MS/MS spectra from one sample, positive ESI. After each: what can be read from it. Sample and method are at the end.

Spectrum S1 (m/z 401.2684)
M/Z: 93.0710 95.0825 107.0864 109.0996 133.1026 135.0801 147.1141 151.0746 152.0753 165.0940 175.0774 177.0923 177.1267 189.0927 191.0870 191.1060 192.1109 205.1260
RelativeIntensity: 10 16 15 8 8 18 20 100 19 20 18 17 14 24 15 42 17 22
label: - - [C8H11+] - - [C9H11O+] - [C9H11O2+] - - - - [C12H17O+] - - [C12H15O2+] - -
-> The ion is C25H37O4+. Estimated probability 0.93. tR 6.0 min.
Ranked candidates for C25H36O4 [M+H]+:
11'-carboxy-gamma-tocotrienol, CC(=CCCC1(C)CCc2cc(O)c(C)c(C)c2O1)CCC=C(C)CCC(=O)O 21%
other 79%

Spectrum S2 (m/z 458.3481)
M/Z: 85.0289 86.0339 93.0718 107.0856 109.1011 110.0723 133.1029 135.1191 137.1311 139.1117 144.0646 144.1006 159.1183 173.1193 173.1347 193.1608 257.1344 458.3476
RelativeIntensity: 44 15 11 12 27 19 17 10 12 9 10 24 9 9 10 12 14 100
label: [C4H5O2+] - - [C8H11+] [C8H13+] - - - - [C9H15O+] [C6H10NO3+] - - [C12H15N+•] - - - [precursor]
-> Fragments are those of a acylcarnitine. Mass fits CAR 18:1;O2, C25H47NO6, as [M+H]+. Only the carbons, unsaturation and extra oxygens of the chain are known. tR 5.2 min.

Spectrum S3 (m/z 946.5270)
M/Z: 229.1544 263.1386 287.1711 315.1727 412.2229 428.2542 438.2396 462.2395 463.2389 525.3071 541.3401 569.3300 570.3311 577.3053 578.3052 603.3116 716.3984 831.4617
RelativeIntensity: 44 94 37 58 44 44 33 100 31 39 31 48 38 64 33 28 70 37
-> Unknown. tR 5.9 min.

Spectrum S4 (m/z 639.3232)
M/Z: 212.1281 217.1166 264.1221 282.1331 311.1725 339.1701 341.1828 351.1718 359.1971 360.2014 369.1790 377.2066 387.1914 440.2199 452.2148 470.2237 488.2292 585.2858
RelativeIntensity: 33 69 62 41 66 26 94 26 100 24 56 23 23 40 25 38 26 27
label: [C11H18NO3+] - [C14H18NO4+] [C14H20NO5+] - [C20H23N2O3+] [C15H25N4O5+] [C21H23N2O3+] [C20H27N2O4+] - [C21H25N2O4+] [C20H29N2O5+] [C21H27N2O5+] [C26H32O6+•] - - [C26H34NO8+ (C4H13N3O3 lost)] -
-> C30H47N4O11+; most likely C30H46N4O11 as [M+H]+. No structure assigned. Estimated probability 0.91. tR 3.4 min.
Ranked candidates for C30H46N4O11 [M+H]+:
CC(C)CC(NC(=O)C(Cc1ccccc1)NCC(=O)C(O)C(O)C(O)CO)C(=O)NC(C(=O)N1CCCC1C(=O)O)C(C)O (in silico) 15%
other 85%

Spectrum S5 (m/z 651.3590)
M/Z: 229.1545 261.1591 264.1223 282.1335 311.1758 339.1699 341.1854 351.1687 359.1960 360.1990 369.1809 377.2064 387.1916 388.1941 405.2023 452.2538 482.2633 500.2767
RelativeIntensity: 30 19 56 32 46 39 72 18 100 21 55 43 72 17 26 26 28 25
label: [C11H21N2O3+] [C15H21N2O2+] [C14H18NO4+] [C14H20NO5+] [C19H23N2O2+] [C20H23N2O3+] [C20H25N2O3+] [C21H23N2O3+] [C20H27N2O4+] - [C21H25N2O4+] [C20H29N2O5+] [C21H27N2O5+] - [C21H29N2O6+] - [C24H38N2O8+•] [C27H38N3O6+ (C5H13NO4 lost)]
-> C32H51N4O10+; most likely C32H50N4O10 as [M+H]+. No structure assigned. Class: Carboxylic acids and derivatives. Estimated probability 0.94. tR 4.1 min.
Ranked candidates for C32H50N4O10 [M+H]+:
CC(C)CC(NC(=O)C(Cc1ccccc1)NCC(=O)C(O)C(O)C(O)CO)C(=O)NC(CC(C)C)C(=O)N1CCCC1C(=O)O (in silico) 18%
other 82%

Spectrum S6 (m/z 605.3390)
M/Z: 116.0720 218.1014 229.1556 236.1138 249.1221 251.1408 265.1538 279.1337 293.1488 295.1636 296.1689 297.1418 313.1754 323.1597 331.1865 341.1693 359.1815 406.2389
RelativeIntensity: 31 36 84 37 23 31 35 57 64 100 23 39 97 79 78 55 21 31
label: - [C9H16NO5+] [C11H21N2O3+] [C9H18NO6+] [C13H17N2O3+] [C16H17N3+•] [C14H21N2O3+] [C14H19N2O4+] [C15H21N2O4+] [C15H23N2O4+] - - [C15H25N2O5+] [C16H23N2O5+] [C15H27N2O6+] [C16H25N2O6+] [C16H27N2O7+] -
-> C27H49N4O11+; most likely C27H48N4O11 as [M+H]+. No structure assigned. Class: Carboxylic acids and derivatives. Estimated probability 0.90. tR 3.5 min.

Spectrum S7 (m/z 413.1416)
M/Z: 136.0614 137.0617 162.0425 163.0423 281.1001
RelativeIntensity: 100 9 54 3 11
label: [C5H6N5+ protonated adenine] - [C8H6N2O2+•] - [C10H13N6O4+ from *n1cnc2c(NC(=O)NC(C(=O)O)C(C)O)ncnc21]
-> [M+H]+ of N6-Threonylcarbamoyladenosine (C15H20N6O8); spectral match. CC(O)C(NC(=O)Nc1ncnc2c1ncn2C1OC(CO)C(O)C1O)C(=O)O. Class: Nucleosides, nucleotides, and analogues > Purine nucleosides. tR 2.9 min.

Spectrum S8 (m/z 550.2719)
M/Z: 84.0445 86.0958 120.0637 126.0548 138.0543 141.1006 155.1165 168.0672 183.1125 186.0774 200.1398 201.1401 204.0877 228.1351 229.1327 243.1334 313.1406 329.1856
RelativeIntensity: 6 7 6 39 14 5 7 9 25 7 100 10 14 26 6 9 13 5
label: [C4H6NO+] [C5H12N+] - [C6H8NO2+] [C7H8NO2+] - - - [C9H15N2O2+] [C9H8N5+] [C9H18N3O2+] - - [C10H18N3O3+] [C14H17N2O+] [C11H19N2O4+] [C14H21N2O6+] [C19H25N2O3+]
-> C22H40N5O11+; most likely C22H39N5O11 as [M+H]+. No structure assigned. Estimated probability 0.97. tR 1.4 min.
Ranked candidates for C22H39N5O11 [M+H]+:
CC(=O)NC1C(OC(C)C(NC(=O)C(CC(C)C)NC(=O)C(N)CC(N)=O)C(=O)O)OC(CO)C(O)C1O (in silico) 7%
CC(=O)NC1C(NC(=O)CC(N)C(=O)NC(CC(C)C)C(=O)NC(C(=O)O)C(C)O)OC(CO)C(O)C1O (in silico) 7%
CCC(C)C(NC(=O)C(N)CC(N)=O)C(=O)NC(C(=O)O)C(C)OC1OC(CO)C(O)C(O)C1NC(C)=O (in silico) 3%
other 83%

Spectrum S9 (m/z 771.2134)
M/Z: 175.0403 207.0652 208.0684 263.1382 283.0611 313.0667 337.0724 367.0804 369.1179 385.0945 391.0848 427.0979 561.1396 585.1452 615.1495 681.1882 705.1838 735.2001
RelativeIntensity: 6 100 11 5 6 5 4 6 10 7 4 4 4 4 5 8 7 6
label: - [C11H11O4+] - - [C16H11O5+] - - [C20H15O7+] [C17H21O9+] - - - - - - - [C36H33O15+ (CH6O3 lost)] -
-> The ion is C37H39O18+. Estimated probability 1.00. tR 3.7 min.

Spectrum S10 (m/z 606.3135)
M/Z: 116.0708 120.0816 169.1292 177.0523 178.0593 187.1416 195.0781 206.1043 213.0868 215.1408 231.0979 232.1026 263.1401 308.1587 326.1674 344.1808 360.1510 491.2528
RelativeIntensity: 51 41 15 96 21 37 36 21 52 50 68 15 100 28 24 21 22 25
label: [C5H10NO2+] [C8H10N+] - [C8H7N3O2+•] - - [C12H9N3+•] [C9H12N5O+] [C9H13N2O4+] [C13H17N3+•] [C9H15N2O5+] - [C14H19N2O3+] [C15H22N3O4+] [C10H24N5O7+] [C15H26N3O6+] [C13H22N5O7+] -
-> C29H44N5O9+; most likely C29H43N5O9 as [M+H]+. No structure assigned. Estimated probability 0.91. tR 3.8 min.

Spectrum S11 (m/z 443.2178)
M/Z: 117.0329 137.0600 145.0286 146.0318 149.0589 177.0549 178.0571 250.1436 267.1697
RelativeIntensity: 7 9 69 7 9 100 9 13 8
label: [C8H5O+] [C8H9O2+] [C9H5O2+] - [C9H9O2+] [C10H9O3+] - [C14H20NO3+ (C10H11NO3 lost)] [C14H23N2O3+ (C10H8O3 lost)]
-> The ion is C24H31N2O6+. Class: Cinnamic acids and derivatives. Estimated probability 0.95. tR 4.2 min.

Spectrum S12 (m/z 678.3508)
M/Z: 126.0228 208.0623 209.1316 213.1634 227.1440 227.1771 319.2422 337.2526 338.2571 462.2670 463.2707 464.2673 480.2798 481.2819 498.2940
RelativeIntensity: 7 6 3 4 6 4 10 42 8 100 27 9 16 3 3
label: [C2H8NO3S+] - - - [C16H19O+] - [C24H31+] [C24H33O+] - - - [C22H42NO7S+] - - -
-> C32H56NO12S+; most likely C32H55NO12S as [M+H]+. No structure assigned. Class: Steroids and steroid derivatives. Estimated probability 0.95. tR 4.3 min.
Ranked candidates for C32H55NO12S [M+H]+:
CC(CCC(=O)NCCS(=O)(=O)O)C1CCC2C3C(O)CC4CC(OC5OC(CO)C(O)C(O)C5O)CCC4(C)C3CC(O)C12C 43%
other 57%

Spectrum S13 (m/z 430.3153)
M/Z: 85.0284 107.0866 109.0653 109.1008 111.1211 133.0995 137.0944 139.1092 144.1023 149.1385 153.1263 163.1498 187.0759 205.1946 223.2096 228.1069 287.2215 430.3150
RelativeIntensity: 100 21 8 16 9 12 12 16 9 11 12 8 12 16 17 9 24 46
label: [C4H5O2+] - [C7H9O+] [C8H13+] - - - - [C7H14NO2+] - - - [C12H11O2+] [C15H25+] - - [C16H31O4+ (C7H13NO2 lost)] [precursor]
-> acylcarnitine; CAR 16:1;O2; C23H43NO6; [M+H]+. tR 5.7 min.

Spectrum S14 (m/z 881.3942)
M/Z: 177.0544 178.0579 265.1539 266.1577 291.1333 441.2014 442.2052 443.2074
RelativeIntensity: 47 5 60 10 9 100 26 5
label: [C10H9O3+] - [C14H21N2O3+] - [C15H19N2O4+] [C24H29N2O6+] - -
-> The ion is C48H57N4O12+. Estimated probability 0.97. tR 4.3 min.

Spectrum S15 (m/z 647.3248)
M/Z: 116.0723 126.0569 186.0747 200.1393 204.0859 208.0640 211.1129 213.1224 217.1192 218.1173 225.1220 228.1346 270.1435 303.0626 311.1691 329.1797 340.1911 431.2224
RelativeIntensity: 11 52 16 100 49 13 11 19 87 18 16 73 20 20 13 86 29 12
label: - - [C6H10N4O3+•] [C9H18N3O2+] [C8H14NO5+] [C13H8N2O+•] - [C10H17N2O3+] - [C13H16NO2+] [C9H15N5O2+•] [C10H18N3O3+] - - [C13H27O8+] [C13H29O9+] [C21H26NO3+] -
-> C27H47N6O12+; most likely C27H46N6O12 as [M+H]+. No structure assigned. Estimated probability 0.95. tR 2.8 min.
Ranked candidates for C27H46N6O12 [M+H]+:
CC(=O)NC1C(NC(=O)CC(N)C(=O)NC(CC(C)C)C(=O)NC(C(=O)N2CCCC2C(=O)O)C(C)O)OC(CO)C(O)C1O (in silico) 14%
other 86%

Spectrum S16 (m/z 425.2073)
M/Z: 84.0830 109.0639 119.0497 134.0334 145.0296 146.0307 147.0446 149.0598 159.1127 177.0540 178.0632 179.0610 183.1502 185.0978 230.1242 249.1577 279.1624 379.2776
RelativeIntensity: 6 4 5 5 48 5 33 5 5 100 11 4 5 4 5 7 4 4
label: - [C7H9O+] [C8H7O+] - - - [C9H7O2+] [C9H9O2+] [C7H15N2O2+] [C10H9O3+] [C10H10O3+•] - - - - - - -
-> C24H29N2O5+; most likely C24H28N2O5 as [M+H]+. No structure assigned. Estimated probability 0.92. tR 4.5 min.

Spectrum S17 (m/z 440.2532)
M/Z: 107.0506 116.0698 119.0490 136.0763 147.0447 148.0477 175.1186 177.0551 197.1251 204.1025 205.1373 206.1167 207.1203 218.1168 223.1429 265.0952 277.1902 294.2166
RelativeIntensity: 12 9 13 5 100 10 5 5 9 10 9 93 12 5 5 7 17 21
label: - [C5H10NO2+] [C8H7O+] [C8H10NO+] [C9H7O2+] - - [C10H9O3+] - [C12H14NO2+] - [C12H16NO2+] - [C13H16NO2+] [C12H19N2O2+] - [C16H25N2O2+ (C9H9NO2 lost)] [C16H28N3O2+ (C9H6O2 lost)]
-> C25H34N3O4+; most likely C25H33N3O4 as [M+H]+. No structure assigned. Estimated probability 0.96. tR 3.6 min.
Ranked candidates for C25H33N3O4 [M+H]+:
O=C(C=Cc1ccc(O)cc1)NCCCCNCCCNC(=O)CCc1ccc(O)cc1 (in silico) 19%
other 81%

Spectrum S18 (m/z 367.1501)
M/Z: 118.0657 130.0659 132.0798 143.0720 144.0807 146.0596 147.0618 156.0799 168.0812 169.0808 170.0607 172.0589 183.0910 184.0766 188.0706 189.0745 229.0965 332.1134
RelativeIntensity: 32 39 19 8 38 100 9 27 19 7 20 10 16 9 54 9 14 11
label: [C8H8N+] [C9H8N+] [C9H10N+] - [C10H10N+] [C9H8NO+] - [C11H10N+] [C12H10N+ (C5H13NO7 lost)] - [C11H8NO+ (C6H15NO6 lost)] - [C12H11N2+ (C5H12O7 lost)] [C12H10NO+ (C5H13NO6 lost)] [C11H10NO2+ (C6H13NO5 lost)] - [C13H13N2O2+ (C4H10O5 lost)] [C17H18NO6+ (H2O + NH3 lost)]
-> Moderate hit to 1-beta-D-Glucopyranosyl-L-tryptophan, NC(Cc1cn(C2OC(CO)C(O)C(O)C2O)c2ccccc12)C(=O)O; C17H22N2O7 as [M+H]+. The formula is firmer than the structure. Class: Nucleoside and nucleotide analogues. tR 2.4 min.

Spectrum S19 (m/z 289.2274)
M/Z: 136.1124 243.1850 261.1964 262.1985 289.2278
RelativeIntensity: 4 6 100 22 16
label: - [C16H23N2+ (C2H6O lost)] [C16H25N2O+ (C2H4 lost)] - [precursor]
-> The ion is C18H29N2O+. Estimated probability 0.99. tR 3.5 min.

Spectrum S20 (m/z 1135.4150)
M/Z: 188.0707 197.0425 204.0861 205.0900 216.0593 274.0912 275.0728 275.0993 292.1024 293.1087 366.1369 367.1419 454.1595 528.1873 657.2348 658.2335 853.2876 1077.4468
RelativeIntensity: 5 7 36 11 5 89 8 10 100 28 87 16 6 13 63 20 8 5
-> Unknown. tR 2.5 min.

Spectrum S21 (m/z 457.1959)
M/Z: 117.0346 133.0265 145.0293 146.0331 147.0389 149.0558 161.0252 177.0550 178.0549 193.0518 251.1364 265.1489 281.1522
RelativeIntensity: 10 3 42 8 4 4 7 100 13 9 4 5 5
label: - - [C9H5O2+] - - [C4H9N2O4+] - [C10H9O3+] - - - - [C19H21O2+ (C5H8N2O5 lost)]
-> C24H29N2O7+; most likely C24H28N2O7 as [M+H]+. No structure assigned. Class: Cinnamic acids and derivatives. Estimated probability 0.94. tR 4.1 min.

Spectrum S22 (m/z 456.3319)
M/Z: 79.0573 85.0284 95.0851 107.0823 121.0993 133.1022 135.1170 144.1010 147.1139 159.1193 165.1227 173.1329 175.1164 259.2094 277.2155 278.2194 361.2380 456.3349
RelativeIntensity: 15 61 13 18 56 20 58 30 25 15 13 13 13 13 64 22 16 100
label: - [C4H5O2+] [C7H11+] - - - [C10H15+] [C7H14NO2+] - - - [C13H17+] - - [C18H29O2+ (C7H17NO4 lost)] - [C22H33O4+ (C3H13NO2 lost)] [precursor]
-> [M+H]+ of CAR 18:2;O2, C25H45NO6 (rule-based lipid annotation). tR 6.0 min.

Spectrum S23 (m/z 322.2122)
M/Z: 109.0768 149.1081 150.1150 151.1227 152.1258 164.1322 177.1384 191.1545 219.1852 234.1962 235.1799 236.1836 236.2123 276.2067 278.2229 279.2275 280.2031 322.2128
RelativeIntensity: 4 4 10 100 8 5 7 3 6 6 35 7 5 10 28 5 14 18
label: [C6H9N2+] [C9H13N2+ (C8H15NO3 lost)] - [C9H15N2+ (C8H13NO3 lost)] - - [C11H17N2+ (C6H11NO3 lost)] - [C14H23N2+ (C3H5NO3 lost)] [C14H24N3+ (C3H4O3 lost)] [C14H23N2O+ (C3H5NO2 lost)] - [C14H26N3+ (C3H2O3 lost)] [C16H26N3O+ (CH2O2 lost)] [C16H28N3O+ (CO2 lost)] - - [precursor]
-> Formula C17H27N3O3 ([M+H]+), rings plus double bonds: 6. No structure assigned. tR 2.9 min.

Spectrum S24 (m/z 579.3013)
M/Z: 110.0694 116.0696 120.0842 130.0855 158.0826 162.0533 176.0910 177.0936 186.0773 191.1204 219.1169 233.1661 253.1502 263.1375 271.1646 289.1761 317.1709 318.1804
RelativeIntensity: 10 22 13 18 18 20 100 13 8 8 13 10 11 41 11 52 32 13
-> No annotation. tR 3.7 min.

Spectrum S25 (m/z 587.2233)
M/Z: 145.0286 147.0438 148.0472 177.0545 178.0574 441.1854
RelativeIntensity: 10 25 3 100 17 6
label: [C9H5O2+] [C9H7O2+] - [C10H9O3+] - [C20H29N2O9+ (C9H6O2 lost)]
-> C29H35N2O11+; most likely C29H34N2O11 as [M+H]+. No structure assigned. Estimated probability 0.93. tR 3.8 min.

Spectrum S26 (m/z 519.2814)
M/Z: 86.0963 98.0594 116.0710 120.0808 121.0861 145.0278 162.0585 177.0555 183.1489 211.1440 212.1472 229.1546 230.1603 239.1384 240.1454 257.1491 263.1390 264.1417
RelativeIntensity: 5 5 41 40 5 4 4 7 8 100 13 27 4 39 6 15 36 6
label: [C5H12N+] [C5H8NO+] [C5H10NO2+] [C8H10N+] - - - [C10H9O3+] [C10H19N2O+] [C11H19N2O2+] - [C11H21N2O3+] - [C12H19N2O3+] - [C12H21N2O4+] [C14H19N2O3+] -
-> The ion is C26H39N4O7+. Class: Carboxylic acids and derivatives. Estimated probability 0.91. tR 3.6 min.

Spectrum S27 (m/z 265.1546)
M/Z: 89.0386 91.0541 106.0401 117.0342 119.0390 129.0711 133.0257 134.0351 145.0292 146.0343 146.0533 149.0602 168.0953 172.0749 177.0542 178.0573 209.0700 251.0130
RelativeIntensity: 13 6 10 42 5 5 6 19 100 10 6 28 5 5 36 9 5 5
label: [C7H5+ (C7H16N2O3 lost)] [C7H7+ (C7H14N2O3 lost)] - [C8H5O+ (C6H16N2O2 lost)] - - - - [C9H5O2+ (C5H16N2O lost)] - - [C9H9O2+ (C5H12N2O lost)] - [C11H10NO+ (C3H11NO2 lost)] [C10H9O3+ (C4H12N2 lost)] - - -
-> Feruloylputrescine, COc1cc(C=CC(=O)NCCCCN)ccc1O or a close isomer (C14H20N2O3, [M+H]+). Class: Cinnamic acids and derivatives. Estimated probability 0.94. tR 4.4 min.
Ranked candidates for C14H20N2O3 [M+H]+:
Feruloylputrescine, COc1cc(C=CC(=O)NCCCCN)ccc1O 46%
other 54%

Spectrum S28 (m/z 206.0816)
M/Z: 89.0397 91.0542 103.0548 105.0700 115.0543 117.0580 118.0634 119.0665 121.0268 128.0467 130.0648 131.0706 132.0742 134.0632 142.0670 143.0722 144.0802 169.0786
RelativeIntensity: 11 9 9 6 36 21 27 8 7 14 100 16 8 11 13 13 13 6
label: - [C7H7+ (C4H5NO3 lost)] [C8H7+ (C3H5NO3 lost)] [C8H9+ (C3H3NO3 lost)] [C9H7+ (C2H5NO3 lost)] [C8H7N+•] - - - - [C9H8N+ (C2H4O3 lost)] - - - - [C10H9N+•] - -
-> Tentative: Indolelactic acid (C11H11NO3, [M+H]+), O=C(O)C(O)Cc1c[nH]c2ccccc12, or a close isomer. (Organoheterocyclic compounds > Indoles and derivatives). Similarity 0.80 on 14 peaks. tR 3.3 min.

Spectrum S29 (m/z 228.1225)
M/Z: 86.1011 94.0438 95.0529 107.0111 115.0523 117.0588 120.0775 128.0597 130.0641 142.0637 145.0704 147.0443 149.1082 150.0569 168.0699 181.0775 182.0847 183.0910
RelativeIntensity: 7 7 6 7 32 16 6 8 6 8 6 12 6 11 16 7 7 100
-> Unknown. tR 3.1 min.

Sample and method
Organism or sample type: Mus musculus
MS platform: maXis
Preparation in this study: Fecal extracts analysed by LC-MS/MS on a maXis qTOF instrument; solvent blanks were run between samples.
This injection: treatment: antibiotics (ampicillin, vancomycin, neomycin, metronidazole) and bile acid gavage; time: 48 hours; method: maXis qTOF, LC-MS/MS; material: feces
Dataset: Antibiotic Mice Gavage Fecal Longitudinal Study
